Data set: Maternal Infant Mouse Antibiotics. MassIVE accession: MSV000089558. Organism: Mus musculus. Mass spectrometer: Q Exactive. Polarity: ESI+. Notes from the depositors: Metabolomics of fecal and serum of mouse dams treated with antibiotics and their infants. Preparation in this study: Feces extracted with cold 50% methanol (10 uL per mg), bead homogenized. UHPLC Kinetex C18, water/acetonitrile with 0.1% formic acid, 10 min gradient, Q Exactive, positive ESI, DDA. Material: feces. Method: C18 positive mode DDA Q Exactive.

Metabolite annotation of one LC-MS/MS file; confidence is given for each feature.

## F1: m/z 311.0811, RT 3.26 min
65.0390 (2) C5H5+,
68.0499 (2),
92.0496 (20) C6H6N+,
108.0445 (34) C6H6NO+,
109.0479 (2),
110.0602 (2) C6H8NO+,
127.0504 (2) C5H7N2O2+,
154.0614 (3) C6H8N3O2+,
155.0692 (4),
156.0116 (64) C6H6NO2S+,
156.0770 (72) C6H10N3O2+,
157.0152 (4),
157.0802 (5),
158.0075 (2),
173.0586 (2),
218.0233 (12) C6H8N3O4S+,
230.0801 (3),
245.1036 (19) C12H13N4O2+,
246.1072 (2),
311.0812 (100) C12H15N4O4S+ (precursor)
Identity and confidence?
Level 2: Sulfadimethoxine | C12H14N4O4S | [M+H]+ | COc1cc(NS(=O)(=O)c2ccc(N)cc2)nc(OC)n1 Alternative with the same formula: Sulfadoxine (COc1ncnc(NS(=O)(=O)c2ccc(N)cc2)c1OC).

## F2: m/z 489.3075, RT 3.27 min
69.0702 (4),
70.0655 (5) C4H8N+,
86.0966 (100) C5H12N+,
87.0999 (6),
116.0707 (48) C5H10NO2+,
117.0740 (3),
120.0809 (48) C8H10N+,
121.0842 (4),
229.1550 (29) C11H21N2O3+,
230.1587 (3),
233.1651 (80) C14H21N2O+,
234.1686 (11),
261.1600 (61) C15H21N2O2+,
262.1635 (10),
329.2224 (2),
374.2441 (5) C21H32N3O3+
What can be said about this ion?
C26H41N4O5+; most likely C26H40N4O5 as [M+H]+. No structure assigned. Likely class: Polypeptides. Confidence 0.99.
Chance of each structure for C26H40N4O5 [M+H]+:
  CCC(C)C(N)C(=O)NC(Cc1ccccc1)C(=O)NC(C(=O)N1CCCC1C(=O)O)C(C)CC (in silico) (9%)
  CCC(C)C(N)C(=O)NC(Cc1ccccc1)C(=O)NC(CC(C)C)C(=O)N1CCCC1C(=O)O (in silico) (3%)
  CCC(C)C(NC(=O)C(Cc1ccccc1)NC(=O)C(N)CC(C)C)C(=O)N1CCCC1C(=O)O (in silico) (3%)
  not listed (85%)

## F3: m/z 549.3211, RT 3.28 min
70.0656 (26) C4H8N+,
86.0966 (22) C5H12N+,
116.0708 (14) C5H10NO2+,
120.0809 (12) C8H10N+,
126.0222 (67) C2H8NO3S+,
145.1015 (13) C11H13+,
147.1171 (16) C11H15+,
159.1171 (16) C12H15+,
173.1328 (11) C13H17+,
180.1022 (12) C10H14NO2+,
196.0276 (39) C5H10NO5S+,
199.1483 (12) C15H19+,
253.1955 (82) C19H25+,
254.1986 (14),
255.2112 (100) C19H27+,
256.2144 (18),
271.2061 (24) C19H27O+,
283.2424 (18) C21H31+,
293.2272 (16) C22H29+,
335.2376 (18),
460.2524 (13) C26H38NO4S+,
478.2625 (16) C26H40NO5S+
Best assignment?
C26H49N2O8S+; most likely C26H45NO8S as [M+NH4]+. No structure assigned. Confidence 0.99.

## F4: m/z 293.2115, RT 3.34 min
67.0547 (43) C5H7+,
79.0546 (30) C6H7+,
81.0702 (50) C6H9+,
91.0544 (28) C7H7+,
93.0701 (32) C7H9+,
95.0493 (74) C6H7O+,
95.0857 (50) C7H11+,
105.0700 (28) C8H9+,
107.0857 (41) C8H11+,
109.1014 (33) C8H13+,
119.0857 (36) C9H11+,
121.1014 (30),
125.0963 (35) C8H13O+,
133.1015 (39) C10H13+,
145.1015 (32) C11H13+,
151.1120 (100) C10H15O+,
159.1172 (28) C12H15+,
163.1120 (38) C11H15O+,
171.1383 (33) C10H19O2+,
223.1333 (26) C13H19O3+,
275.2009 (56) C18H27O2+,
293.2112 (68) C18H29O3+ (precursor)
Annotation?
Composition C18H29O3+; not identified further. Confidence 1.00.

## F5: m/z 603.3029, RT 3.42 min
70.0655 (11) C4H8N+,
86.0966 (12) C5H12N+,
116.0708 (73) C5H10NO2+,
120.0810 (43) C8H10N+,
154.0867 (5) C8H12NO2+,
180.1022 (6) C10H14NO2+,
182.0814 (14) C9H12NO3+,
183.0768 (6) C8H11N2O3+,
184.0606 (5) C8H10NO4+,
200.0919 (35) C9H14NO4+,
227.1030 (52) C10H15N2O4+,
228.0870 (19) C10H14NO5+,
228.1055 (6),
251.1393 (10) C13H19N2O3+,
263.1394 (64) C14H19N2O3+,
264.1431 (8),
267.1706 (5) C14H23N2O3+,
269.1500 (8) C13H21N2O4+,
295.1655 (14) C15H23N2O4+,
313.1762 (100) C15H25N2O5+,
314.1797 (15),
341.1712 (30) C16H25N2O6+
Which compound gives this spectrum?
C30H43N4O9+; most likely C30H42N4O9 as [M+H]+. No structure assigned. Confidence 0.94.

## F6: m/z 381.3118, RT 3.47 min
67.0547 (5) C5H7+,
72.0812 (100) C4H10N+,
73.0845 (5),
81.0701 (7) C6H9+,
89.1075 (64) C4H13N2+,
93.0701 (4) C7H9+,
95.0857 (9) C7H11+,
98.0602 (7) C5H8NO+,
109.1014 (4) C8H13+,
119.0856 (4),
121.1014 (4),
131.0858 (4) C10H11+,
133.1015 (4),
145.1015 (4) C11H13+,
229.1955 (8),
249.1966 (4),
257.1905 (5),
292.2276 (5) C18H30NO2+,
346.2746 (12) C22H36NO2+,
363.3011 (31) C22H39N2O2+,
364.3049 (8),
381.3118 (17) C22H41N2O3+ (precursor)
What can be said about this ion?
C22H41N2O3+; most likely C22H40N2O3 as [M+H]+. No structure assigned. Confidence 0.82.
Chance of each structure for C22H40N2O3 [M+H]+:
  CCCCCC(O)C=CC1CCC(=O)C1CCCCC(=O)NCCCCN (in silico) (11%)
  not listed (89%)

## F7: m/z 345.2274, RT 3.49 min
67.0547 (24) C5H7+,
79.0545 (33) C6H7+,
81.0701 (48) C6H9+,
83.0858 (22) C6H11+,
93.0700 (38) C7H9+,
95.0856 (27) C7H11+,
97.1013 (35) C7H13+,
107.0856 (42) C8H11+,
119.0857 (24) C9H11+,
121.1013 (100),
125.0963 (47) C8H13O+,
131.0857 (21) C10H11+,
139.1120 (60) C9H15O+,
185.1175 (31) C10H17O3+,
189.1124 (22) C9H17O4+,
193.1225 (25),
203.1279 (50) C10H19O4+,
211.1331 (39) C12H19O3+,
273.1852 (84) C18H25O2+,
291.1958 (97) C18H27O3+,
292.1992 (20),
309.2063 (29) C18H29O4+
Identity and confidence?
C18H33O6+; most likely C18H32O6 as [M+H]+. No structure assigned. Confidence 0.98.
Chance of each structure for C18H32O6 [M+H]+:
  delta14-9-PhytoF, CCC(O)C=CC(O)C1CC(O)C(CCCCCCCC(=O)O)O1 (13%)
  FA 18:2+4O, CCC(O)C1CC(O)C(C=CC(O)CCCCCCCC(=O)O)O1 (8%)
  delta10-13-PhytoF, CCC1OC(C(O)C=CC(O)CCCCCCCC(=O)O)CC1O (6%)
  delta14-10-PhytoF, CCC(O)C=CC1OC(C(O)CCCCCCCC(=O)O)CC1O (4%)
  not listed (69%)

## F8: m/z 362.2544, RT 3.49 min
79.0545 (27) C6H7+,
81.0701 (34) C6H9+,
93.0700 (29) C7H9+,
95.0856 (21) C7H11+,
97.1013 (23) C7H13+,
105.0701 (20) C8H9+,
107.0493 (24) C7H7O+,
107.0856 (77) C8H11+,
119.0857 (20) C9H11+,
121.1013 (80),
125.0963 (35) C8H13O+,
139.1120 (44) C9H15O+,
143.0857 (47) C11H11+,
157.1015 (21) C12H13+,
185.1176 (31) C10H17O3+,
185.1326 (50) C14H17+,
203.1280 (47) C10H19O4+,
211.1330 (37),
213.1276 (65),
273.1852 (75) C18H25O2+,
291.1958 (100) C18H27O3+,
309.2064 (61) C18H29O4+
Identity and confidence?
C18H36NO6+; most likely C18H32O6 as [M+NH4]+. No structure assigned. Confidence 0.97.
Chance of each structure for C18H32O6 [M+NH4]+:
  delta14-10-PhytoF, CCC(O)C=CC1OC(C(O)CCCCCCCC(=O)O)CC1O (15%)
  delta14-9-PhytoF, CCC(O)C=CC(O)C1CC(O)C(CCCCCCCC(=O)O)O1 (7%)
  FA 18:2+4O, CCC(O)C1CC(O)C(C=CC(O)CCCCCCCC(=O)O)O1 (4%)
  9-hydroxy-10-oxooctadecanedioic acid, O=C(O)CCCCCCCC(=O)C(O)CCCCCCCC(=O)O (3%)
  not listed (71%)

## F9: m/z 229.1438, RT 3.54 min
67.0547 (34) C5H7+,
81.0701 (34) C6H9+,
91.0544 (14) C7H7+,
93.0701 (15) C7H9+,
95.0856 (18) C7H11+,
97.0650 (12) C6H9O+,
105.0702 (19) C8H9+,
107.0856 (15) C8H11+,
109.1014 (62) C8H13+,
119.0857 (21) C9H11+,
121.1014 (21),
123.1169 (20) C9H15+,
133.1014 (14) C10H13+,
147.1170 (87) C11H15+,
149.0599 (17),
155.1068 (13),
165.1276 (41) C11H17O+,
175.1118 (21) C12H15O+,
195.1382 (36),
211.1330 (12),
212.1644 (12),
229.1438 (100) C12H21O4+ (precursor)
Identity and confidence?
Tentative: FA 12:2;O2 (C12H20O4, [M+H]+).

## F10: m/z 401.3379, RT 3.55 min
67.0546 (9) C5H7+,
69.0703 (6) C5H9+,
70.0655 (7) C4H8N+,
72.0811 (62) C4H10N+,
73.0652 (8) C4H9O+,
81.0701 (16) C6H9+,
93.0700 (9) C7H9+,
95.0856 (17) C7H11+,
107.0857 (10) C8H11+,
109.1013 (13) C8H13+,
114.0917 (6) C6H12NO+,
119.0857 (6) C9H11+,
121.1013 (9),
133.1012 (8) C10H13+,
135.1170 (7) C10H15+,
253.1590 (7),
271.1700 (7),
348.2899 (12) C22H38NO2+,
365.3168 (13) C22H41N2O2+,
366.3006 (21) C22H40NO3+,
383.3271 (22) C22H43N2O3+,
401.3377 (100) C22H45N2O4+ (precursor)
Which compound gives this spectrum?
C22H45N2O4+; most likely C22H44N2O4 as [M+H]+. No structure assigned. Confidence 0.93.

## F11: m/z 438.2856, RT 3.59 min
60.0813 (25) C3H10N+,
81.0701 (4) C6H9+,
85.0286 (100) C4H5O2+,
86.0320 (4),
95.0857 (3),
109.1014 (2),
121.1014 (3),
123.0442 (54) C7H7O2+,
124.0477 (3),
126.0222 (3),
130.0654 (2),
144.1020 (5) C7H14NO2+,
149.0600 (4),
149.0963 (3),
163.0756 (7) C10H11O2+,
192.1023 (3),
249.1852 (3),
277.1801 (29) C17H25O3+,
278.1834 (6),
369.2433 (2),
379.2118 (6) C21H31O6+,
438.2856 (42) C24H40NO6+ (precursor)
Annotation?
Lipid: CAR 17:4;O2 (C24H39NO6, [M+H]+).

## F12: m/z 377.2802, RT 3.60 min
67.0547 (16) C5H7+,
72.0812 (82) C4H10N+,
79.0545 (16) C6H7+,
81.0702 (15) C6H9+,
93.0700 (22) C7H9+,
95.0857 (12) C7H11+,
107.0857 (18) C8H11+,
109.1014 (15) C8H13+,
121.1014 (24),
147.0807 (16) C10H11O+,
151.0756 (10) C9H11O2+,
175.0757 (9) C11H11O2+,
201.0912 (12) C13H13O2+,
225.1641 (12),
243.1747 (14) C17H23O+,
253.1591 (12),
271.1696 (20),
288.1960 (9) C18H26NO2+,
342.2433 (37) C22H32NO2+,
359.2698 (100) C22H35N2O2+,
360.2732 (23),
377.2804 (31) C22H37N2O3+ (precursor)
Best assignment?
Composition C22H37N2O3+; not identified further. Confidence 0.99.

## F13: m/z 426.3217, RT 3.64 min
67.0546 (15) C5H7+,
81.0701 (23) C6H9+,
83.0858 (12) C6H11+,
93.0700 (14) C7H9+,
95.0857 (24) C7H11+,
97.1014 (28) C7H13+,
107.0857 (20) C8H11+,
109.1014 (15) C8H13+,
125.0963 (46) C8H13O+,
133.1014 (12) C10H13+,
135.1170 (12) C10H15+,
137.0600 (11) C8H9O2+,
145.1013 (11) C11H13+,
147.1171 (12) C11H15+,
161.1328 (11) C12H17+,
171.1018 (16) C9H15O3+,
189.1123 (33) C9H17O4+,
203.1279 (18) C10H19O4+,
277.2166 (44) C18H29O2+,
355.2637 (100) C24H35O2+,
356.2671 (26),
373.2744 (37) C24H37O3+
What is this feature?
cholic acid, CC(CCC(=O)O)C1CCC2C3C(O)CC4CC(O)CCC4(C)C3CC(O)C12C or a close isomer (C24H40O5, [M+NH4]+). Confidence 0.93.
Chance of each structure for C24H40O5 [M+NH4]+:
  cholic acid, CC(CCC(=O)O)C1CCC2C3C(O)CC4CC(O)CCC4(C)C3CC(O)C12C (20%)
  CC(CCC(=O)O)C1CCC2C3C(CCC12C)C1(C)CCC(O)CC1CC3(O)O (9%)
  CC(CCC(=O)O)C1CC(O)C2C3CCC4CC(O)CCC4(C)C3C(O)CC12C (6%)
  6a,12a-Dihydroxylithocholic acid, CC(CCC(=O)O)C1CCC2C3CC(O)C4CC(O)CCC4(C)C3CC(O)C12C (6%)
  CC(CCC(=O)O)C1CCC2C3C(O)CC4(O)CCCCC4(C)C3CC(O)C12C (6%)
  not listed (53%)

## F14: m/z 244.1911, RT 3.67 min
67.0547 (4),
69.0703 (3),
81.0702 (10) C6H9+,
83.0858 (8) C6H11+,
93.0701 (4) C7H9+,
95.0857 (8) C7H11+,
97.1013 (5) C7H13+,
107.0857 (7) C8H11+,
109.1014 (4),
111.0805 (3),
121.1014 (6),
123.1171 (3),
163.1484 (14) C12H19+,
173.1328 (4),
180.1749 (26) C12H22N+,
181.1588 (5) C12H21O+,
198.1854 (5) C12H24NO+,
202.0323 (11),
208.1699 (16) C13H22NO+,
226.1805 (100) C13H24NO2+,
227.1839 (14),
228.0481 (12)
Which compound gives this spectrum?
C13H26NO3+; most likely C13H25NO3 as [M+H]+. No structure assigned. Likely class: Fatty Acyls. Confidence 0.97.
Chance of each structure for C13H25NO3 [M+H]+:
  13-amino-13-oxotridecanoic acid, NC(=O)CCCCCCCCCCCC(=O)O (in silico) (21%)
  not listed (79%)

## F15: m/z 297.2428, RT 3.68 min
67.0546 (53) C5H7+,
69.0703 (29) C5H9+,
81.0701 (81) C6H9+,
83.0858 (25) C6H11+,
93.0700 (41) C7H9+,
95.0493 (18) C6H7O+,
95.0857 (100) C7H11+,
97.0650 (20) C6H9O+,
97.1014 (27) C7H13+,
105.0701 (17) C8H9+,
107.0493 (57) C7H7O+,
107.0857 (36) C8H11+,
109.1014 (57) C8H13+,
119.0857 (23) C9H11+,
121.1014 (43),
123.0806 (17) C8H11O+,
123.1170 (28) C9H15+,
133.0650 (57) C9H9O+,
133.1014 (20) C10H13+,
135.1171 (22) C10H15+,
161.1328 (27) C12H17+,
279.2326 (69) C18H31O2+
Which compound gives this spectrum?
Composition C18H33O3+; not identified further. Confidence 1.00.

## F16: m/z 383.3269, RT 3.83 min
55.0548 (3),
67.0546 (7) C5H7+,
70.0655 (22) C4H8N+,
72.0811 (70) C4H10N+,
73.0651 (4),
73.0844 (3),
79.0545 (3),
81.0701 (12) C6H9+,
93.0700 (5) C7H9+,
95.0856 (12) C7H11+,
98.0602 (5) C5H8NO+,
107.0856 (4),
109.1013 (5) C8H13+,
119.0857 (3),
121.1013 (5),
133.1014 (5) C10H13+,
135.1170 (4) C10H15+,
149.1328 (3),
348.2901 (55) C22H38NO2+,
349.2934 (15),
365.3167 (100) C22H41N2O2+,
366.3200 (25)
Annotation?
C22H43N2O3+; most likely C22H42N2O3 as [M+H]+. No structure assigned. Confidence 0.97.

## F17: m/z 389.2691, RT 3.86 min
81.0701 (17) C6H9+,
93.0700 (17) C7H9+,
95.0856 (28) C7H11+,
133.1013 (17) C10H13+,
145.1013 (19) C11H13+,
149.0235 (18) C8H5O3+,
157.1013 (16) C12H13+,
159.1170 (16) C12H15+,
209.1326 (18) C16H17+,
227.1432 (21) C16H19O+,
230.1177 (36),
235.1483 (22),
245.1538 (23) C16H21O2+,
253.1588 (24),
271.1694 (29) C18H23O2+,
317.2267 (29) C24H29+,
335.2372 (81) C24H31O+,
336.2405 (20),
353.2478 (100) C24H33O2+,
354.2513 (29),
371.2584 (44) C24H35O3+,
389.2688 (17) C24H37O4+ (precursor)
What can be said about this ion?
Composition C24H37O4+; not identified further. Confidence 1.00.

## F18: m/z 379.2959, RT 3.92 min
67.0546 (31) C5H7+,
69.0703 (12) C5H9+,
70.0655 (46) C4H8N+,
72.0811 (100) C4H10N+,
81.0701 (43) C6H9+,
93.0700 (13) C7H9+,
95.0857 (39) C7H11+,
107.0857 (11) C8H11+,
109.1013 (19) C8H13+,
119.0858 (9) C9H11+,
121.1014 (13),
123.1170 (14) C9H15+,
131.0857 (9) C10H11+,
229.1955 (12) C17H25+,
257.1903 (19),
279.2323 (15) C18H31O2+,
344.2588 (21) C22H34NO2+,
346.2745 (38),
361.2854 (51) C22H37N2O2+,
362.2890 (12),
363.3011 (73),
379.2961 (27) C22H39N2O3+ (precursor)
Annotation?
Best ion formula, uncertain: C22H39N2O3+. Confidence 0.89.

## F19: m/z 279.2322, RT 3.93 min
55.0548 (6) C4H7+,
67.0547 (73) C5H7+,
69.0703 (11) C5H9+,
79.0545 (6) C6H7+,
81.0702 (100) C6H9+,
82.0735 (6),
83.0857 (7) C6H11+,
93.0700 (10) C7H9+,
95.0857 (94) C7H11+,
96.0890 (8),
107.0857 (12) C8H11+,
109.1013 (36) C8H13+,
121.1014 (10),
123.1170 (28) C9H15+,
131.0857 (7) C10H11+,
133.1014 (7) C10H13+,
137.1327 (16) C10H17+,
149.1327 (8) C11H17+,
159.1173 (6),
173.1328 (11),
187.1485 (6),
279.2322 (24) C18H31O2+ (precursor)
Annotation?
Composition C18H31O2+; not identified further. Confidence 1.00.

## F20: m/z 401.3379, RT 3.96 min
58.0657 (20) C3H8N+,
67.0546 (8) C5H7+,
69.0703 (6) C5H9+,
70.0655 (100) C4H8N+,
81.0701 (18) C6H9+,
88.0758 (7) C4H10NO+,
95.0857 (19) C7H11+,
107.0856 (7) C8H11+,
109.1014 (10) C8H13+,
121.1014 (12),
123.1170 (5) C9H15+,
135.1171 (11) C10H15+,
233.2269 (8),
318.2795 (14) C21H36NO+,
319.2820 (5),
336.2900 (52) C21H38NO2+,
337.2934 (10),
365.3167 (61) C22H41N2O2+,
366.3202 (13),
383.3273 (49) C22H43N2O3+,
384.3311 (13),
401.3380 (14) C22H45N2O4+ (precursor)
What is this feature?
C22H45N2O4+; most likely C22H44N2O4 as [M+H]+. No structure assigned. Confidence 0.96.

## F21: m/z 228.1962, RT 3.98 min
55.0548 (17) C4H7+,
67.0546 (28) C5H7+,
69.0703 (22) C5H9+,
81.0701 (39) C6H9+,
83.0857 (41) C6H11+,
93.0700 (13) C7H9+,
95.0856 (100) C7H11+,
97.0649 (8) C6H9O+,
97.1013 (26) C7H13+,
109.1013 (60) C8H13+,
111.0806 (12) C7H11O+,
119.0857 (20) C9H11+,
123.1170 (8) C9H15+,
133.1014 (25) C10H13+,
135.1170 (8) C10H15+,
147.1170 (17) C11H15+,
149.1326 (8) C11H17+,
151.1484 (11) C11H19+,
175.1483 (68) C13H19+,
176.1516 (10),
193.1588 (27) C13H21O+,
228.1961 (13) C13H26NO2+ (precursor)
Identity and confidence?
Composition C13H26NO2+; not identified further. Likely class: Fatty Acyls. Confidence 1.00.

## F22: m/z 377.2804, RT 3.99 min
67.0547 (62) C5H7+,
69.0703 (16) C5H9+,
72.0811 (28) C4H10N+,
79.0545 (18) C6H7+,
81.0702 (100) C6H9+,
93.0701 (23) C7H9+,
95.0857 (89) C7H11+,
107.0857 (26) C8H11+,
109.1014 (43) C8H13+,
121.1013 (43),
123.1170 (33) C9H15+,
135.1171 (16) C10H15+,
137.1327 (17) C10H17+,
139.1119 (19) C9H15O+,
147.1170 (17) C11H15+,
151.0756 (22) C9H11O2+,
271.1696 (17),
273.1854 (16) C18H25O2+,
279.2322 (44) C18H31O2+,
291.1962 (19) C18H27O3+,
342.2429 (19) C22H32NO2+,
359.2697 (49) C22H35N2O2+
Annotation?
Best ion formula, uncertain: C22H37N2O3+. Confidence 0.87.

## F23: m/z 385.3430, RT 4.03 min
55.0548 (4),
67.0546 (5) C5H7+,
69.0703 (4),
70.0655 (4),
72.0811 (72) C4H10N+,
73.0651 (4) C4H9O+,
81.0701 (10) C6H9+,
83.0857 (4),
93.0700 (4),
95.0857 (11) C7H11+,
98.0602 (5) C5H8NO+,
107.0857 (3),
109.1014 (6) C8H13+,
121.1013 (7),
135.1170 (5) C10H15+,
149.1328 (3),
332.2952 (4),
350.3059 (82) C22H40NO2+,
351.3093 (20),
367.3325 (100) C22H43N2O2+,
368.3360 (25),
385.3430 (54) C22H45N2O3+ (precursor)
What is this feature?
C22H45N2O3+; most likely C22H44N2O3 as [M+H]+. No structure assigned. Confidence 0.98.

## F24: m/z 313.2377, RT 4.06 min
67.0546 (11) C5H7+,
71.0859 (21) C5H11+,
81.0701 (14) C6H9+,
83.0858 (7) C6H11+,
93.0700 (8) C7H9+,
95.0856 (11) C7H11+,
99.0806 (15) C6H11O+,
105.0337 (14) C7H5O+,
107.0857 (9) C8H11+,
109.1013 (9) C8H13+,
121.1015 (6),
133.1014 (8) C10H13+,
135.1170 (9) C10H15+,
141.1276 (31) C9H17O+,
149.0600 (100) C9H9O2+,
151.1120 (7) C10H15O+,
161.1328 (6) C12H17+,
163.1119 (8) C11H15O+,
169.1225 (14) C10H17O2+,
277.2166 (31) C18H29O2+,
295.2272 (49) C18H31O3+,
296.2306 (10)
Best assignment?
C18H33O4+; most likely C18H32O4 as [M+H]+. No structure assigned. Confidence 0.80.

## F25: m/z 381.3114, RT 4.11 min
67.0547 (12) C5H7+,
69.0703 (9) C5H9+,
70.0656 (19) C4H8N+,
72.0812 (100) C4H10N+,
81.0702 (18) C6H9+,
93.0700 (11) C7H9+,
95.0857 (16) C7H11+,
109.1014 (10) C8H13+,
110.0966 (11) C7H12N+,
119.0858 (9) C9H11+,
121.1014 (9),
126.0916 (38) C7H12NO+,
143.1181 (9) C7H15N2O+,
259.2063 (9),
318.2802 (10) C21H36NO+,
346.2746 (37) C22H36NO2+,
347.2787 (9),
348.2903 (31),
363.3011 (83) C22H39N2O2+,
364.3047 (18),
365.3170 (69),
381.3117 (47) C22H41N2O3+ (precursor)
Which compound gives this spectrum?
Composition C22H41N2O3+; not identified further. Confidence 0.92.
